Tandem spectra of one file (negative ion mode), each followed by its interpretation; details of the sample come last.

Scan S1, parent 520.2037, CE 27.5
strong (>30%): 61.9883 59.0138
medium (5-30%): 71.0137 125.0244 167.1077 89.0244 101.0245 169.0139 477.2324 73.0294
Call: Level 4: C22H34NO13-.
Peak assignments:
- 59.0138 C2H3O2-
- 71.0137 C3H3O2-
- 73.0294 C3H5O2-
- 89.0244 C3H5O3-
- 101.0245 C4H5O3-
- 125.0244 C6H5O3-
- 167.1077 C10H15O2-
- 169.0139 C7H5O5-

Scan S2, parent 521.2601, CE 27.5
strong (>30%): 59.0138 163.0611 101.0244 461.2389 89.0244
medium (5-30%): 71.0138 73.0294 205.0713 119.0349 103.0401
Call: Composition C24H41O12-; not identified further.
Peak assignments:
- 59.0138 C2H3O2-
- 71.0138 C3H3O2-
- 73.0294 C3H5O2-
- 89.0244 C3H5O3-
- 101.0244 C4H5O3-
- 103.0401 C4H7O3-
- 119.0349 C4H7O4-
- 163.0611 C6H11O5-
- 205.0713 C8H13O6-
- 461.2389 C22H37O10- loss of C2H4O2

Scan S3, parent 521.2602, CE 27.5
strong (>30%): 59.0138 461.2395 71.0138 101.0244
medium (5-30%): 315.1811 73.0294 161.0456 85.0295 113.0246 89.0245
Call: Composition C24H41O12-; not identified further.
Peak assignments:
- 59.0138 C2H3O2-
- 71.0138 C3H3O2-
- 73.0294 C3H5O2-
- 85.0295 C4H5O2-
- 89.0245 C3H5O3-
- 101.0244 C4H5O3-
- 113.0246 C5H5O3-
- 161.0456 C6H9O5-
- 315.1811 C16H27O6-
- 461.2395 C22H37O10- loss of C2H4O2

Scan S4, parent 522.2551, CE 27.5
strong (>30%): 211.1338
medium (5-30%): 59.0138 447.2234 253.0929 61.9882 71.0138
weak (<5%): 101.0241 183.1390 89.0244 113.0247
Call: Ion formula probably C23H40NO12-.
Peak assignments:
- 59.0138 C2H3O2-
- 71.0138 C3H3O2-
- 101.0241 C4H5O3-
- 183.1390 C11H19O2-
- 211.1338 C12H19O3-
- 253.0929 C9H17O8-
- 447.2234 C21H35O10- loss of C2H5NO2

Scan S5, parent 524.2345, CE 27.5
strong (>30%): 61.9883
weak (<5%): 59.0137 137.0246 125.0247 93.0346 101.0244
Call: The ion is best explained as C22H38NO13-.
Peak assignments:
- 59.0137 C2H3O2-

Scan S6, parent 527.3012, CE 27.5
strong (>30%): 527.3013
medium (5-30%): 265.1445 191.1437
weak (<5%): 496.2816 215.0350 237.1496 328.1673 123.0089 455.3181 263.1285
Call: C31H43O7-; most likely C31H44O7 as [M-H]-. No structure assigned.
Peak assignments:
- 191.1437 C13H19O-
- 215.0350 C12H7O4-
- 237.1496 C14H21O3-
- 263.1285 C15H19O4-
- 265.1445 C15H21O4-
- 328.1673 C20H24O4-•
- 455.3181 C29H43O4- loss of C2O3
- 527.3013 C31H43O7- precursor

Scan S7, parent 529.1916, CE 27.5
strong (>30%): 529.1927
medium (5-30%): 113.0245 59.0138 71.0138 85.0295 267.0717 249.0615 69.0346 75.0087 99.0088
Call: Ion formula probably C24H33O13-.
Peak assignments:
- 59.0138 C2H3O2-
- 69.0346 C4H5O-
- 71.0138 C3H3O2-
- 75.0087 C2H3O3-
- 85.0295 C4H5O2-
- 99.0088 C4H3O3-
- 113.0245 C5H5O3-
- 249.0615 C9H13O8-
- 267.0717 C9H15O9-
- 529.1927 C24H33O13- precursor

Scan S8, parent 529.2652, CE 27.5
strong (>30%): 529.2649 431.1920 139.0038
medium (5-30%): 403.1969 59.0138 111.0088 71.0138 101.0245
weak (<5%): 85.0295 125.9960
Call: Composition C26H41O11-; not identified further.
Peak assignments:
- 59.0138 C2H3O2-
- 71.0138 C3H3O2-
- 85.0295 C4H5O2-
- 101.0245 C4H5O3-
- 111.0088 C5H3O3-
- 403.1969 C19H31O9-
- 431.1920 C20H31O10- loss of C6H10O
- 529.2649 C26H41O11- precursor

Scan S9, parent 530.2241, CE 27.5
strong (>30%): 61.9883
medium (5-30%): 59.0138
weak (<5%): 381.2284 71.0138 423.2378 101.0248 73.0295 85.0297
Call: Formula only (level 4): ion C24H36NO12-; adduct uncertain.
Peak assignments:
- 59.0138 C2H3O2-

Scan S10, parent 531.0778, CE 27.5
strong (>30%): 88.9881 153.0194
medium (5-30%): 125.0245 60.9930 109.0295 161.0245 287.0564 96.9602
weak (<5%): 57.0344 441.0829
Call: C24H19O14-; most likely C24H20O14 as [M-H]-. No structure assigned.
Peak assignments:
- 60.9930 CHO3-
- 88.9881 C2HO4-
- 109.0295 C6H5O2-
- 125.0245 C6H5O3-
- 153.0194 C7H5O4-
- 161.0245 C9H5O3-
- 287.0564 C15H11O6-

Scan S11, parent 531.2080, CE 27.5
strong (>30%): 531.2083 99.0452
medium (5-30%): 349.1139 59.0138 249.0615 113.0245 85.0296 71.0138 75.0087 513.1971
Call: Composition C24H35O13-; not identified further.
Peak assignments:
- 59.0138 C2H3O2-
- 71.0138 C3H3O2-
- 75.0087 C2H3O3-
- 85.0296 C4H5O2-
- 99.0452 C5H7O2-
- 113.0245 C5H5O3-
- 249.0615 C9H13O8-
- 349.1139 C14H21O10-
- 513.1971 C24H33O12- loss of H2O
- 531.2083 C24H35O13- precursor

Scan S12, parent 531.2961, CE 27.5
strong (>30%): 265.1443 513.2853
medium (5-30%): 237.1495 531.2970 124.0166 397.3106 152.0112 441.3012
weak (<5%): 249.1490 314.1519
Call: Composition C30H43O8-; not identified further.
Peak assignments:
- 237.1495 C14H21O3-
- 265.1443 C15H21O4-
- 397.3106 C27H41O2-
- 441.3012 C28H41O4- loss of C2H2O4
- 513.2853 C30H41O7- loss of H2O
- 531.2970 C30H43O8- precursor

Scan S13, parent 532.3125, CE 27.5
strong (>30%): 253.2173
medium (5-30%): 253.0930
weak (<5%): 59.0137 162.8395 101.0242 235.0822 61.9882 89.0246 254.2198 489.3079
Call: Level 4: C26H46NO10-.
Peak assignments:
- 253.0930 C9H17O8-
- 253.2173 C16H29O2-

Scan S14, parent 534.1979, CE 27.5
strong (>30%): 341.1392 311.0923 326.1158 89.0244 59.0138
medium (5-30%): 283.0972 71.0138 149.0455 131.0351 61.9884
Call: Ion formula probably C26H32NO11-.
Peak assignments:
- 59.0138 C2H3O2-
- 71.0138 C3H3O2-
- 89.0244 C3H5O3-
- 131.0351 C5H7O4-
- 149.0455 C5H9O5-
- 283.0972 C17H15O4-
- 311.0923 C18H15O5-
- 326.1158 C19H18O5-•
- 341.1392 C20H21O5-

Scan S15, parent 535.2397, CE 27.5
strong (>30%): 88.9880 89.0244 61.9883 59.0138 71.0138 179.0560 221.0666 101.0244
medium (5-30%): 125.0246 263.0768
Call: Composition C24H39O13-; not identified further.
Peak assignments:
- 59.0138 C2H3O2-
- 71.0138 C3H3O2-
- 88.9880 C2HO4-
- 89.0244 C3H5O3-
- 101.0244 C4H5O3-
- 125.0246 C6H5O3-
- 179.0560 C6H11O6-
- 221.0666 C8H13O7-
- 263.0768 C10H15O8-

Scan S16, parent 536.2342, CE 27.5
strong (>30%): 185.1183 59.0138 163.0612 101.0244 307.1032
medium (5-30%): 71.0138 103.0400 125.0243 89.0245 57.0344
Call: Formula only (level 4): ion C23H38NO13-; adduct uncertain.
Peak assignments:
- 57.0344 C3H5O-
- 59.0138 C2H3O2-
- 71.0138 C3H3O2-
- 89.0245 C3H5O3-
- 101.0244 C4H5O3-
- 103.0400 C4H7O3-
- 125.0243 C6H5O3-
- 163.0612 C6H11O5-
- 185.1183 C10H17O3-
- 307.1032 C12H19O9-

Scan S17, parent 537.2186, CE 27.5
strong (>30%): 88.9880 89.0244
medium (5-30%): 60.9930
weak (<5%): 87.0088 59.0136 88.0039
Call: Precursor ion composition C23H37O14-; no structure assigned.
Peak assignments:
- 60.9930 CHO3-
- 88.9880 C2HO4-
- 89.0244 C3H5O3-

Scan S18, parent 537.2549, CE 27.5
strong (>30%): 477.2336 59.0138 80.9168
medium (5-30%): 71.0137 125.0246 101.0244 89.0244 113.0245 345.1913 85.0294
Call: Composition C24H41O13-; not identified further.
Peak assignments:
- 59.0138 C2H3O2-
- 71.0137 C3H3O2-
- 85.0294 C4H5O2-
- 89.0244 C3H5O3-
- 101.0244 C4H5O3-
- 113.0245 C5H5O3-
- 125.0246 C6H5O3-
- 345.1913 C17H29O7-
- 477.2336 C22H37O11- loss of C2H4O2

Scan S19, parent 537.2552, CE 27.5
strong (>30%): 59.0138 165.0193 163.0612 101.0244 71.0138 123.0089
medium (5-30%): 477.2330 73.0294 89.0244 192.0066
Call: Composition C24H41O13-; not identified further.
Peak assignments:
- 59.0138 C2H3O2-
- 71.0138 C3H3O2-
- 73.0294 C3H5O2-
- 89.0244 C3H5O3-
- 101.0244 C4H5O3-
- 163.0612 C6H11O5-
- 165.0193 C8H5O4-
- 477.2330 C22H37O11- loss of C2H4O2

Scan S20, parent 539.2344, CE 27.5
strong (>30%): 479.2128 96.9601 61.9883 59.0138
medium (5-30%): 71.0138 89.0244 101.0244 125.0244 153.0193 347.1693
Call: Composition C23H39O14-; not identified further.
Peak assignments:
- 59.0138 C2H3O2-
- 71.0138 C3H3O2-
- 89.0244 C3H5O3-
- 101.0244 C4H5O3-
- 125.0244 C6H5O3-
- 153.0193 C7H5O4-
- 479.2128 C21H35O12- loss of C2H4O2

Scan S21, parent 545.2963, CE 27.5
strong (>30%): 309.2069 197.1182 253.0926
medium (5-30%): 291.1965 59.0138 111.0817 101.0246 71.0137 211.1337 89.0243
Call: Composition C27H45O11-; not identified further.
Peak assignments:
- 59.0138 C2H3O2-
- 71.0137 C3H3O2-
- 89.0243 C3H5O3-
- 101.0246 C4H5O3-
- 111.0817 C7H11O-
- 197.1182 C11H17O3-
- 211.1337 C12H19O3-
- 253.0926 C9H17O8-
- 291.1965 C18H27O3-
- 309.2069 C18H29O4-

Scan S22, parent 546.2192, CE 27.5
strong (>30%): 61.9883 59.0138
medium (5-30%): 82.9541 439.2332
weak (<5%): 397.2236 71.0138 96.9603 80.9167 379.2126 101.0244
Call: Ion formula probably C24H36NO13-.
Peak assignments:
- 59.0138 C2H3O2-
- 439.2332 C23H35O8-

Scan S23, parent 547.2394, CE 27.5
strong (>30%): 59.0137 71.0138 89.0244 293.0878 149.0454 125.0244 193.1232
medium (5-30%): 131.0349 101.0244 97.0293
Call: C25H39O13-; most likely C24H38O11 as [M+HCOO]-. No structure assigned.
Ranked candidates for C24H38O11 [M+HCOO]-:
- 19% CC(=O)C=CC1=C(C)CC(OC2OC(COC3OCC(O)(CO)C3O)C(O)C(O)C2O)CC1(C)C
- 13% Eriojaposide A, CC1=CC(=O)CC(C)(C)C1C=CC(C)OC1OC(COC2OCC(O)C(O)C2O)C(O)C(O)C1O
- 68% other
Peak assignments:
- 59.0137 C2H3O2-
- 71.0138 C3H3O2-
- 89.0244 C3H5O3-
- 97.0293 C5H5O2-
- 101.0244 C4H5O3-
- 125.0244 C6H5O3-
- 131.0349 C5H7O4-
- 149.0454 C5H9O5-
- 193.1232 C12H17O2-
- 293.0878 C11H17O9-

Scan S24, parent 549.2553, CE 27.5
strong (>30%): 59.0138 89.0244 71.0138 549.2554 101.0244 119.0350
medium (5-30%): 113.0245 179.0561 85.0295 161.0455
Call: Composition C25H41O13-; not identified further.
Peak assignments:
- 59.0138 C2H3O2-
- 71.0138 C3H3O2-
- 85.0295 C4H5O2-
- 89.0244 C3H5O3-
- 101.0244 C4H5O3-
- 113.0245 C5H5O3-
- 119.0350 C4H7O4-
- 161.0455 C6H9O5-
- 179.0561 C6H11O6-
- 549.2554 C25H41O13- precursor

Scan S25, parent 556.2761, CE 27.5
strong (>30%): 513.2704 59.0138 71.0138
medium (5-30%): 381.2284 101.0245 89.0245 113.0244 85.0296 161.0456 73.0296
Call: Ion formula probably C27H42NO11-.
Peak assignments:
- 59.0138 C2H3O2-
- 71.0138 C3H3O2-
- 73.0296 C3H5O2-
- 85.0296 C4H5O2-
- 89.0245 C3H5O3-
- 101.0245 C4H5O3-
- 113.0244 C5H5O3-
- 161.0456 C6H9O5-
- 381.2284 C21H33O6-
- 513.2704 C26H41O10- loss of HNCO

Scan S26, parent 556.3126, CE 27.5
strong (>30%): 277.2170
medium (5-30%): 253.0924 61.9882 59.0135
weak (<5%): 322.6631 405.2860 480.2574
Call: Formula only (level 4): ion C28H46NO10-; adduct uncertain.
Peak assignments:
- 59.0135 C2H3O2-
- 253.0924 C9H17O8-
- 277.2170 C18H29O2-

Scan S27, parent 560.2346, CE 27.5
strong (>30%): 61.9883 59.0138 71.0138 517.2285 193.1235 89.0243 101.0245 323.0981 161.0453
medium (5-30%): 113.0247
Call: Ion formula probably C25H38NO13-.
Peak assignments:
- 59.0138 C2H3O2-
- 71.0138 C3H3O2-
- 89.0243 C3H5O3-
- 101.0245 C4H5O3-
- 113.0247 C5H5O3-
- 161.0453 C6H9O5-
- 193.1235 C12H17O2-
- 323.0981 C12H19O10-
- 517.2285 C24H37O12- loss of HNCO

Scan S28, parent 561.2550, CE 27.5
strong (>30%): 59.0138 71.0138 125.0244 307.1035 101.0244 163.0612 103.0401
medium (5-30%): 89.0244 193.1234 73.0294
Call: Composition C26H41O13-; not identified further.
Peak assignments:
- 59.0138 C2H3O2-
- 71.0138 C3H3O2-
- 73.0294 C3H5O2-
- 89.0244 C3H5O3-
- 101.0244 C4H5O3-
- 103.0401 C4H7O3-
- 125.0244 C6H5O3-
- 163.0612 C6H11O5-
- 193.1234 C12H17O2-
- 307.1035 C12H19O9-

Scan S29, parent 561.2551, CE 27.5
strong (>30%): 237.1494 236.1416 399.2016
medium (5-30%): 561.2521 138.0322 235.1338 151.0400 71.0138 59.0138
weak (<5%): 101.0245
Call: Ion formula probably C26H41O13-.
Peak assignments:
- 59.0138 C2H3O2-
- 71.0138 C3H3O2-
- 101.0245 C4H5O3-
- 138.0322 C7H6O3-•
- 151.0400 C8H7O3-
- 235.1338 C14H19O3-
- 236.1416 C14H20O3-•
- 237.1494 C14H21O3-
- 399.2016 C20H31O8-
- 561.2521 C26H41O13- precursor

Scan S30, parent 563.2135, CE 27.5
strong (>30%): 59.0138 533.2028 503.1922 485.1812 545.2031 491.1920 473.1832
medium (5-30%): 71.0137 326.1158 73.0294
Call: Composition C28H35O12-; not identified further.
Peak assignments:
- 59.0138 C2H3O2-
- 71.0137 C3H3O2-
- 73.0294 C3H5O2-
- 326.1158 C19H18O5-•
- 473.1832 C25H29O9- loss of C3H6O3
- 485.1812 C26H29O9- loss of C2H6O3
- 491.1920 C25H31O10- loss of C3H4O2
- 503.1922 C26H31O10- loss of C2H4O2
- 533.2028 C27H33O11- loss of CH2O
- 545.2031 C28H33O11- loss of H2O

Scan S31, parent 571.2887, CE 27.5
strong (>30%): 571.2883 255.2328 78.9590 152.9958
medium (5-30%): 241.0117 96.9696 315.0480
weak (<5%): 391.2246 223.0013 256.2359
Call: lysophosphatidylinositol; LPI 16:0; C25H49O12P; [M-H]-. Branching and the place of the chain on the backbone are not determined.
Peak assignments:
- 78.9590 O3P-
- 96.9696 H2O4P-
- 152.9958 C3H6O5P-
- 241.0117 C6H10O8P-
- 255.2328 C16H31O2-
- 315.0480 C9H16O10P-
- 391.2246 C19H36O6P-
- 571.2883 C25H48O12P- precursor

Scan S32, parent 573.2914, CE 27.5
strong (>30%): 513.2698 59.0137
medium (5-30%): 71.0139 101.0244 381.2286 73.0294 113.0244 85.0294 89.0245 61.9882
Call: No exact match. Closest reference: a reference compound, CC1(C)C2CC=C(COC3OC(COC4OCC(O)(CO)C4O)C(O)C(O)C3O)C1C2 ([M+CH3COO]- 505.2291), shifted by +68.0626 (+C5H8). Likely C26H42O10, observed as [M+CH3COO]-. The scaffold is a hypothesis.
Peak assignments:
- 59.0137 C2H3O2-
- 71.0139 C3H3O2-
- 73.0294 C3H5O2-
- 85.0294 C4H5O2-
- 89.0245 C3H5O3-
- 101.0244 C4H5O3-
- 113.0244 C5H5O3-
- 381.2286 C21H33O6-
- 513.2698 C26H41O10- loss of C2H4O2

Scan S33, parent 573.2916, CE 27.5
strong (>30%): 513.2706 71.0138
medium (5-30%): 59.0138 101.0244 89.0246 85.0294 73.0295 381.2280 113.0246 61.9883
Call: Level 3: related to the [M+CH3COO]- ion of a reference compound, CC1(C)C2CC=C(COC3OC(COC4OCC(O)(CO)C4O)C(O)C(O)C3O)C1C2, with +C5H8 (+68.0626 Da). Ion C28H45O12-, neutral C26H42O10. The scaffold is a hypothesis.
Peak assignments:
- 59.0138 C2H3O2-
- 71.0138 C3H3O2-
- 73.0295 C3H5O2-
- 85.0294 C4H5O2-
- 89.0246 C3H5O3-
- 101.0244 C4H5O3-
- 113.0246 C5H5O3-
- 381.2280 C21H33O6-
- 513.2706 C26H41O10- loss of C2H4O2

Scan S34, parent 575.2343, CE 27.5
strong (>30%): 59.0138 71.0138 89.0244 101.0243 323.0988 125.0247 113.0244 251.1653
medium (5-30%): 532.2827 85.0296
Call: Composition C26H39O14-; not identified further.
Peak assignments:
- 59.0138 C2H3O2-
- 71.0138 C3H3O2-
- 85.0296 C4H5O2-
- 89.0244 C3H5O3-
- 101.0243 C4H5O3-
- 113.0244 C5H5O3-
- 125.0247 C6H5O3-
- 251.1653 C15H23O3-
- 323.0988 C12H19O10-

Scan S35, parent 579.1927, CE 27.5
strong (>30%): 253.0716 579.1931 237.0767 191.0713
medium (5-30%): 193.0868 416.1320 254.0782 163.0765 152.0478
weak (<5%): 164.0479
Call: Ion formula probably C24H35O16-.
Peak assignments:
- 163.0765 C10H11O2-
- 191.0713 C11H11O3-
- 193.0868 C11H13O3-
- 237.0767 C12H13O5-
- 253.0716 C12H13O6-
- 416.1320 C18H24O11-•
- 579.1931 C24H35O16- precursor

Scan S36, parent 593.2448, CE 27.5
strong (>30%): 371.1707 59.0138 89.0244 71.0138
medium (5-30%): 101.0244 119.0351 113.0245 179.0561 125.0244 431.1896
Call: Composition C26H41O15-; not identified further.
Peak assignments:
- 59.0138 C2H3O2-
- 71.0138 C3H3O2-
- 89.0244 C3H5O3-
- 101.0244 C4H5O3-
- 113.0245 C5H5O3-
- 119.0351 C4H7O4-
- 125.0244 C6H5O3-
- 179.0561 C6H11O6-
- 371.1707 C18H27O8-

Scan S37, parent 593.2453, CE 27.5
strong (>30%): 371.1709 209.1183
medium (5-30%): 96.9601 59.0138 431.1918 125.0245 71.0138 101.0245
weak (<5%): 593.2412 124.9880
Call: Composition C26H41O15-; not identified further.
Peak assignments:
- 59.0138 C2H3O2-
- 71.0138 C3H3O2-
- 101.0245 C4H5O3-
- 125.0245 C6H5O3-
- 209.1183 C12H17O3-
- 371.1709 C18H27O8-
- 431.1918 C20H31O10-
- 593.2412 C26H41O15- precursor

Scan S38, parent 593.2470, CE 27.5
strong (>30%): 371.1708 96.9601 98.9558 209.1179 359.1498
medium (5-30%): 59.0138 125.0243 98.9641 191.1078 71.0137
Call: C26H41O15-; most likely C24H38O13 as [M+CH3COO]-. No structure assigned.
Peak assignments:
- 59.0138 C2H3O2-
- 71.0137 C3H3O2-
- 125.0243 C6H5O3-
- 191.1078 C12H15O2-
- 209.1179 C12H17O3-
- 371.1708 C18H27O8-

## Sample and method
Study organism: Ardisia japonica
Acquired on: Q Exactive
Title: Reference metabolome of Ardisia japonica, several tissues, redundant spectra removed
